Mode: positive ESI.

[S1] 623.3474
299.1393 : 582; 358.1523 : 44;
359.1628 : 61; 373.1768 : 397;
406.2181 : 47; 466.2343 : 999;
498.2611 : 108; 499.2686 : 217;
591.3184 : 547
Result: No annotation. Retention 2.9 min.

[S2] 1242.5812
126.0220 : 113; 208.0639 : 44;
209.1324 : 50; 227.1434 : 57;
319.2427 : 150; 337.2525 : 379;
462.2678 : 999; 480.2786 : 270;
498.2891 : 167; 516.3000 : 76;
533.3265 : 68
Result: Not annotated. Retention 2.8 min.

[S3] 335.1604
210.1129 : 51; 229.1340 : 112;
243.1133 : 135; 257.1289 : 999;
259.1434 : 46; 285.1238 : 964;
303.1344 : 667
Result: Likely formula C17H22N2O5 ([M+H]+, ion C17H23N2O5+). Retention 2.8 min.
Fragment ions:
- 210.1129 C11H16NO3+
- 229.1340 C14H17N2O+
- 243.1133 C14H15N2O2+ (C3H8O3 lost)
- 257.1289 C15H17N2O2+ (C2H6O3 lost)
- 285.1238 C16H17N2O3+ (CH6O2 lost)
- 303.1344 C16H19N2O4+ (CH4O lost)

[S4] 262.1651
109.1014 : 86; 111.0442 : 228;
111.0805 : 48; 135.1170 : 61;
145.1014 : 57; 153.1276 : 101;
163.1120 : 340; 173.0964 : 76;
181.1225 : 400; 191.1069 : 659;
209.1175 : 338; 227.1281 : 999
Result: Likely formula C12H20O5 ([M+NH4]+, ion C12H24NO5+). Retention 2.8 min.
Ranked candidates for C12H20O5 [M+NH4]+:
- 4-Oxododecanedioic acid, O=C(O)CCCCCCCC(=O)CCC(=O)O, p=30%
- 6-Oxododecanedioic acid, O=C(O)CCCCCC(=O)CCCCC(=O)O, p=4%
- none of these, p=66%
Fragment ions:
- 109.1014 C8H13+
- 111.0442 C6H7O2+
- 111.0805 C7H11O+
- 135.1170 C10H15+
- 145.1014 C11H13+
- 153.1276 C10H17O+
- 163.1120 C11H15O+ (CH9NO4 lost)
- 173.0964 C12H13O+ (H11NO4 lost)
- 181.1225 C11H17O2+ (CH7NO3 lost)
- 191.1069 C12H15O2+ (H9NO3 lost)
- 209.1175 C12H17O3+ (2 H2O + NH3 lost)
- 227.1281 C12H19O4+ (H2O + NH3 lost)

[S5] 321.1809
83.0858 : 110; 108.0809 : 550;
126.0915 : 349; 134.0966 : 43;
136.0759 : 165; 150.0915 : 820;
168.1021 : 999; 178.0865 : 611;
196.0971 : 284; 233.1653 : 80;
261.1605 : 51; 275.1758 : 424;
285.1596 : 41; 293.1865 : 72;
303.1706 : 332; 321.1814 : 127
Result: Likely formula C17H24N2O4 ([M+H]+, ion C17H25N2O4+). Retention 2.9 min.
Fragment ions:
- 83.0858 C6H11+
- 108.0809 C7H10N+
- 126.0915 C7H12NO+
- 134.0966 C9H12N+
- 136.0759 C8H10NO+
- 150.0915 C9H12NO+
- 168.1021 C9H14NO2+
- 178.0865 C10H12NO2+
- 196.0971 C10H14NO3+
- 233.1653 C14H21N2O+ (C3H4O3 lost)
- 261.1605 C15H21N2O2+ (C2H4O2 lost)
- 275.1758 C16H23N2O2+ (CH2O2 lost)
- 285.1596 C17H21N2O2+ (2 H2O lost)
- 293.1865 C16H25N2O3+ (CO lost)
- 303.1706 C17H23N2O3+ (H2O lost)
- 321.1814 C17H25N2O4+ (precursor)

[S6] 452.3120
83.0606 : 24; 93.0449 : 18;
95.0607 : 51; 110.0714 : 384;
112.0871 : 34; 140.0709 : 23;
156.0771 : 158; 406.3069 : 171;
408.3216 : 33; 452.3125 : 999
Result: Likely formula C24H41N3O5 ([M+H]+, ion C24H42N3O5+). Class: Carboxylic acids and derivatives. Retention 3.0 min.
Ranked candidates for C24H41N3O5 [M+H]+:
- O=C(O)CCCCCCCCCCCCCCCCC(=O)NC(Cc1cnc[nH]1)C(=O)O (in silico), p=9%
- O=C(CCCCCCCC1OC1CCCCCCCCO)NC(Cc1cnc[nH]1)C(=O)O (in silico), p=5%
- none of these, p=86%
Fragment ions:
- 83.0606 C4H7N2+
- 93.0449 C5H5N2+
- 95.0607 C5H7N2+
- 110.0714 C5H8N3+
- 112.0871 C5H10N3+
- 140.0709 C7H10NO2+
- 156.0771 C6H10N3O2+
- 406.3069 C23H40N3O3+ (CH2O2 lost)
- 408.3216 C23H42N3O3+ (CO2 lost)
- 452.3125 C24H42N3O5+ (precursor)

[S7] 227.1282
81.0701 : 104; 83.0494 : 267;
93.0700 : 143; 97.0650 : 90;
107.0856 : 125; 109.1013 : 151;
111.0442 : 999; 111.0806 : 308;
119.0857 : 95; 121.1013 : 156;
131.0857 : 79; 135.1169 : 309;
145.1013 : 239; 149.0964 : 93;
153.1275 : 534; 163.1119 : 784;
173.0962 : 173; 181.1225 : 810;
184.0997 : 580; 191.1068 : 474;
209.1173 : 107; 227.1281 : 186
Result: The ion is C12H19O4+. May be an in-source fragment. Retention 2.8 min.
Fragment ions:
- 81.0701 C6H9+
- 83.0494 C5H7O+
- 93.0700 C7H9+
- 97.0650 C6H9O+
- 107.0856 C8H11+
- 109.1013 C8H13+
- 111.0442 C6H7O2+
- 111.0806 C7H11O+
- 119.0857 C9H11+
- 121.1013 C9H13+
- 131.0857 C10H11+ (C2H8O4 lost)
- 135.1169 C10H15+ (C2H4O4 lost)
- 145.1013 C11H13+ (CH6O4 lost)
- 149.0964 C10H13O+ (C2H6O3 lost)
- 153.1275 C10H17O+ (C2H2O3 lost)
- 163.1119 C11H15O+ (CH2O2 + H2O lost)
- 173.0962 C12H13O+ (3 H2O lost)
- 181.1225 C11H17O2+ (CH2O2 lost)
- 191.1068 C12H15O2+ (2 H2O lost)
- 209.1173 C12H17O3+ (H2O lost)
- 227.1281 C12H19O4+ (precursor)

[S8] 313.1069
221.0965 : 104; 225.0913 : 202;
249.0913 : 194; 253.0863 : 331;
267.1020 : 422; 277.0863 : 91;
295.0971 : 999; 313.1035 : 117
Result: The ion is C18H17O5+. Retention 2.7 min.
Fragment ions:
- 221.0965 C16H13O+ (C2H4O4 lost)
- 225.0913 C15H13O2+ (C3H4O3 lost)
- 249.0913 C17H13O2+ (CH2O2 + H2O lost)
- 253.0863 C16H13O3+ (C2H4O2 lost)
- 267.1020 C17H15O3+ (CH2O2 lost)
- 277.0863 C18H13O3+ (2 H2O lost)
- 295.0971 C18H15O4+ (H2O lost)

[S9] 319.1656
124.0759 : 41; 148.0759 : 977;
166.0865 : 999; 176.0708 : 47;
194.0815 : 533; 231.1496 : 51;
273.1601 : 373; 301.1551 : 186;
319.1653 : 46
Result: The ion is C17H23N2O4+. Retention 2.7 min.
Fragment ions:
- 124.0759 C7H10NO+
- 148.0759 C9H10NO+
- 166.0865 C9H12NO2+
- 176.0708 C10H10NO2+
- 194.0815 C10H12NO3+
- 231.1496 C14H19N2O+ (C3H4O3 lost)
- 273.1601 C16H21N2O2+ (CH2O2 lost)
- 301.1551 C17H21N2O3+ (H2O lost)
- 319.1653 C17H23N2O4+ (precursor)

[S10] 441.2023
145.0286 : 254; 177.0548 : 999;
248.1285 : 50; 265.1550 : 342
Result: Level 3: C24H28N2O6 | [M+H]+ | Diferuloyl putrescine or isomer | COc1cc(C=CC(=O)NCCCCNC(=O)C=Cc2ccc(O)c(OC)c2)ccc1O. Retention 2.9 min.
Fragment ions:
- 145.0286 C9H5O2+
- 177.0548 C10H9O3+
- 248.1285 C14H18NO3+
- 265.1550 C14H21N2O3+

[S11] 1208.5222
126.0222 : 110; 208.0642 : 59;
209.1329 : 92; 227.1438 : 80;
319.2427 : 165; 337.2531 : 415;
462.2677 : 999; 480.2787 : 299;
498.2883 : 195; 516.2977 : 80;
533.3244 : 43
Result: No annotation. Retention 2.8 min.

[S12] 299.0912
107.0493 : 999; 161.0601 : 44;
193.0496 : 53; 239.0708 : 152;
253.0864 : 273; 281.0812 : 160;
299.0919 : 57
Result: The ion is C17H15O5+. Retention 2.8 min.
Fragment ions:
- 107.0493 C7H7O+
- 161.0601 C10H9O2+
- 193.0496 C10H9O4+
- 239.0708 C15H11O3+ (C2H4O2 lost)
- 253.0864 C16H13O3+ (CH2O2 lost)
- 281.0812 C17H13O4+ (H2O lost)
- 299.0919 C17H15O5+ (precursor)

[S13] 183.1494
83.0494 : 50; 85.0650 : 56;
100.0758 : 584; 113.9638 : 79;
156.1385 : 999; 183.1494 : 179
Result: The ion is C10H19N2O+. Retention 3.0 min.
Fragment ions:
- 83.0494 C5H7O+
- 85.0650 C5H9O+ (C5H10N2 lost)
- 100.0758 C5H10NO+ (C5H9N lost)
- 156.1385 C9H18NO+ (HCN lost)
- 183.1494 C10H19N2O+ (precursor)

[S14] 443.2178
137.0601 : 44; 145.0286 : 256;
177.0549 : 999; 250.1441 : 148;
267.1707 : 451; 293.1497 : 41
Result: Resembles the [M+H]+ spectrum of Diferuloyl putrescine (COc1cc(C=CC(=O)NCCCCNC(=O)C=Cc2ccc(O)c(OC)c2)ccc1O, m/z 441.2020); the precursor differs by +H2. Formula C24H30N2O6, [M+H]+. Probably two more hydrogens (a reduced form); the site is not known. Treat the relationship as a lead only. Retention 2.8 min.
Fragment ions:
- 145.0286 C9H5O2+
- 177.0549 C10H9O3+
- 250.1441 C14H20NO3+
- 267.1707 C14H23N2O3+
- 293.1497 C15H21N2O4+

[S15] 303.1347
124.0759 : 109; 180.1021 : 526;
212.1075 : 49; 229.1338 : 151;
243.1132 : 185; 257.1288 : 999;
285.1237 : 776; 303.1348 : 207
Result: The ion is C16H19N2O4+. Retention 2.8 min.
Fragment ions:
- 124.0759 C7H10NO+
- 180.1021 C10H14NO2+
- 212.1075 C14H14NO+ (C2H5NO3 lost)
- 229.1338 C14H17N2O+ (C2H2O3 lost)
- 243.1132 C14H15N2O2+ (C2H4O2 lost)
- 257.1288 C15H17N2O2+ (CH2O2 lost)
- 285.1237 C16H17N2O3+ (H2O lost)
- 303.1348 C16H19N2O4+ (precursor)

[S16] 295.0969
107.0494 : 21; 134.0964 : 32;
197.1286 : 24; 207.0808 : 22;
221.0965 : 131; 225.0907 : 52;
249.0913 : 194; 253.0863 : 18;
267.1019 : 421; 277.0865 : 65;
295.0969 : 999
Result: The ion is C18H15O4+. Retention 2.7 min.
Fragment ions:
- 107.0494 C7H7O+
- 207.0808 C15H11O+ (C3H4O3 lost)
- 221.0965 C16H13O+ (C2H2O3 lost)
- 225.0907 C15H13O2+ (C3H2O2 lost)
- 249.0913 C17H13O2+ (CH2O2 lost)
- 253.0863 C16H13O3+ (C2H2O lost)
- 267.1019 C17H15O3+ (CO lost)
- 277.0865 C18H13O3+ (H2O lost)
- 295.0969 C18H15O4+ (precursor)

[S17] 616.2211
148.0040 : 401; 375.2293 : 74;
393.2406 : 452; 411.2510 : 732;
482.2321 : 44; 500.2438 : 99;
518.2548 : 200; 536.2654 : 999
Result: Likely formula C26H43NO10S2 ([M+Na]+, ion C26H43NNaO10S2+). Class: Steroids and steroid derivatives. Retention 2.7 min.
Ranked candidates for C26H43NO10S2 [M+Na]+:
- CC(CCC(=O)NCCS(=O)(=O)O)C1CCC2C3C(=O)CC4CC(OS(=O)(=O)O)CCC4(C)C3CC(O)C12C (in silico), p=7%
- CC(CCC(=O)NCCS(=O)(=O)O)C1CCC2C3C(OS(=O)(=O)O)CC4CC(=O)CCC4(C)C3CC(O)C12C (in silico), p=4%
- none of these, p=89%
Fragment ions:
- 411.2510 C24H36NaO4+
- 518.2548 C26H41NNaO6S+ (H2O4S lost)
- 536.2654 C26H43NNaO7S+ (SO3 lost)

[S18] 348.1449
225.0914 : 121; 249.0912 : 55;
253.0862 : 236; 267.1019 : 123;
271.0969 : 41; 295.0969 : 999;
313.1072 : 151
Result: The ion is C18H22NO6+. Class: Phenylpropanoic acids. Retention 2.6 min.
Fragment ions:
- 225.0914 C15H13O2+
- 249.0912 C17H13O2+ (CH9NO4 lost)
- 253.0862 C16H13O3+ (C2H9NO3 lost)
- 267.1019 C17H15O3+ (CH7NO3 lost)
- 271.0969 C16H15O4+ (C2H7NO2 lost)
- 295.0969 C18H15O4+ (2 H2O + NH3 lost)
- 313.1072 C18H17O5+ (H2O + NH3 lost)

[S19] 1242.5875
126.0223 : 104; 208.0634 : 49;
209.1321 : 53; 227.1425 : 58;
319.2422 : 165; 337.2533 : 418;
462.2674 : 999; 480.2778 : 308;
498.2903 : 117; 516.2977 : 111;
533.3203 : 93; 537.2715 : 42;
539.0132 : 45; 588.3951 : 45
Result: Unknown. Retention 2.8 min.

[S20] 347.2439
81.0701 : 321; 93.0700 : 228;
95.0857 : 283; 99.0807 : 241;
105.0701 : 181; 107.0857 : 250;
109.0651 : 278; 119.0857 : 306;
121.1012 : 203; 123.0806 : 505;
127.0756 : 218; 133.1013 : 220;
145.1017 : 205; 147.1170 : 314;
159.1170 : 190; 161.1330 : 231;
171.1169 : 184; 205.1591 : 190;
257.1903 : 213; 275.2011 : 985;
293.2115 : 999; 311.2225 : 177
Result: Likely formula C18H34O6 ([M+H]+, ion C18H35O6+). Class: Fatty Acyls. Retention 2.7 min.
Fragment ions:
- 81.0701 C6H9+
- 93.0700 C7H9+
- 95.0857 C7H11+
- 99.0807 C6H11O+
- 105.0701 C8H9+
- 107.0857 C8H11+
- 109.0651 C7H9O+
- 119.0857 C9H11+
- 121.1012 C9H13+
- 123.0806 C8H11O+
- 127.0756 C7H11O2+
- 133.1013 C10H13+
- 145.1017 C11H13+
- 147.1170 C11H15+
- 159.1170 C12H15+
- 161.1330 C12H17+
- 171.1169 C13H15+
- 257.1903 C18H25O+ (H10O5 lost)
- 275.2011 C18H27O2+ (H8O4 lost)
- 293.2115 C18H29O3+ (3 H2O lost)
- 311.2225 C18H31O4+ (2 H2O lost)

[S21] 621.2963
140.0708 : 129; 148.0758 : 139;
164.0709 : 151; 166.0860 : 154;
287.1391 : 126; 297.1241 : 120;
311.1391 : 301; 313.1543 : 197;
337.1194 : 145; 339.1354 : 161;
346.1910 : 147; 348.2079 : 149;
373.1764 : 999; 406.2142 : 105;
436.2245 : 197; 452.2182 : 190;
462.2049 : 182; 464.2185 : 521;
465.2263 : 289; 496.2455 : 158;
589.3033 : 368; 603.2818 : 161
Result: Likely formula C33H40N4O8 ([M+H]+, ion C33H41N4O8+). Class: Tetrapyrroles and derivatives. Retention 2.9 min.
Ranked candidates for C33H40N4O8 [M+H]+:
- CCC1=C(C)C(Cc2[nH]c(C3c4[nH]c(CC5NC(=O)C(C)=C5CCO)c(C)c4C(=O)C3C(=O)O)c(CCC(=O)O)c2C)NC1=O (in silico), p=8%
- CCc1c(C2c3[nH]c(Cc4[nH]c(C=O)c(C)c4CCO)c(C)c3C(=O)C2C(=O)O)[nH]c(CC2NC(=O)C(C(O)CO)=C2C)c1C (in silico), p=3%
- none of these, p=89%
Fragment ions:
- 140.0708 C7H10NO2+
- 148.0758 C9H10NO+
- 164.0709 C9H10NO2+
- 166.0860 C9H12NO2+
- 287.1391 C16H19N2O3+
- 297.1241 C17H17N2O3+
- 311.1391 C18H19N2O3+
- 313.1543 C18H21N2O3+
- 337.1194 C19H17N2O4+
- 339.1354 C19H19N2O4+
- 346.1910 C22H24N3O+
- 348.2079 C22H26N3O+
- 373.1764 C20H25N2O5+
- 406.2142 C24H28N3O3+
- 436.2245 C25H30N3O4+
- 452.2182 C25H30N3O5+
- 464.2185 C26H30N3O5+
- 496.2455 C27H34N3O6+
- 603.2818 C33H39N4O7+ (H2O lost)

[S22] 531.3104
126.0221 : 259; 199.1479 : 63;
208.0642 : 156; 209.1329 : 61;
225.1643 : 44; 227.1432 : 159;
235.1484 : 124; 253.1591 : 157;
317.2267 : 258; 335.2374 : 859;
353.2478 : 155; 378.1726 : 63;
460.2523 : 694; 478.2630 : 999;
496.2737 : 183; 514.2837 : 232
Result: Likely formula C26H43NO7S ([M+NH4]+, ion C26H47N2O7S+). Retention 2.7 min.
Ranked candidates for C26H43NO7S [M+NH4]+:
- 7-oxo-taurodeoxycholate, CC(CCC(=O)NCCS(=O)(=O)O)C1CCC2C3C(=O)CC4CC(O)CCC4(C)C3CC(O)C12C, p=44%
- none of these, p=56%
Fragment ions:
- 126.0221 C2H8NO3S+
- 199.1479 C15H19+
- 208.0642 C7H14NO4S+
- 225.1643 C17H21+
- 227.1432 C16H19O+
- 460.2523 C26H38NO4S+ (H9NO3 lost)
- 478.2630 C26H40NO5S+ (2 H2O + NH3 lost)
- 496.2737 C26H42NO6S+ (H2O + NH3 lost)
- 514.2837 C26H44NO7S+ (NH3 lost)

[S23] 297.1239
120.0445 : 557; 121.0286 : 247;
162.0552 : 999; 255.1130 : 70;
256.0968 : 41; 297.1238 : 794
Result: The ion is C17H17N2O3+. Class: Benzene and substituted derivatives. Retention 2.9 min.
Fragment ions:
- 120.0445 C7H6NO+
- 121.0286 C7H5O2+
- 162.0552 C9H8NO2+
- 255.1130 C15H15N2O2+ (C2H2O lost)
- 256.0968 C15H14NO3+ (C2H3N lost)
- 297.1238 C17H17N2O3+ (precursor)

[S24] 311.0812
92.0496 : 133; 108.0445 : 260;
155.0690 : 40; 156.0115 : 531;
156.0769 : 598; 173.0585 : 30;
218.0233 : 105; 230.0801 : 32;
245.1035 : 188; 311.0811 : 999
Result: Level 2: Sulfadimethoxine | C12H14N4O4S | [M+H]+ | COc1cc(NS(=O)(=O)c2ccc(N)cc2)nc(OC)n1 No standard was run, so an isomer is possible. Retention 3.0 min.
Fragment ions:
- 92.0496 C6H6N+ from *c1ccc(N)cc1
- 108.0445 C6H6NO+
- 156.0115 C6H6NO2S+ from *S(=O)(=O)c1ccc(N)cc1
- 156.0769 C6H10N3O2+ from *Nc1cc(OC)nc(OC)n1
- 218.0233 C6H8N3O4S+ from *S(=O)(=O)Nc1cc(OC)nc(OC)n1
- 245.1035 C12H13N4O2+ (H2O2S lost)
- 311.0811 C12H15N4O4S+ (precursor)

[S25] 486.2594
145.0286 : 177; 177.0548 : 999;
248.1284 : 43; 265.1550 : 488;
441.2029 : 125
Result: No confident match or formula. Retention 2.9 min.

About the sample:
Sample origin: Mus musculus
Acquired on: Q Exactive
Preparation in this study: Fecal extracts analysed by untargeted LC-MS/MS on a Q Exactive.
Treatment: BSH active (BSH+)
Material: feces
Medium: normal chow diet
Project: BSH diet mouse fecal QE
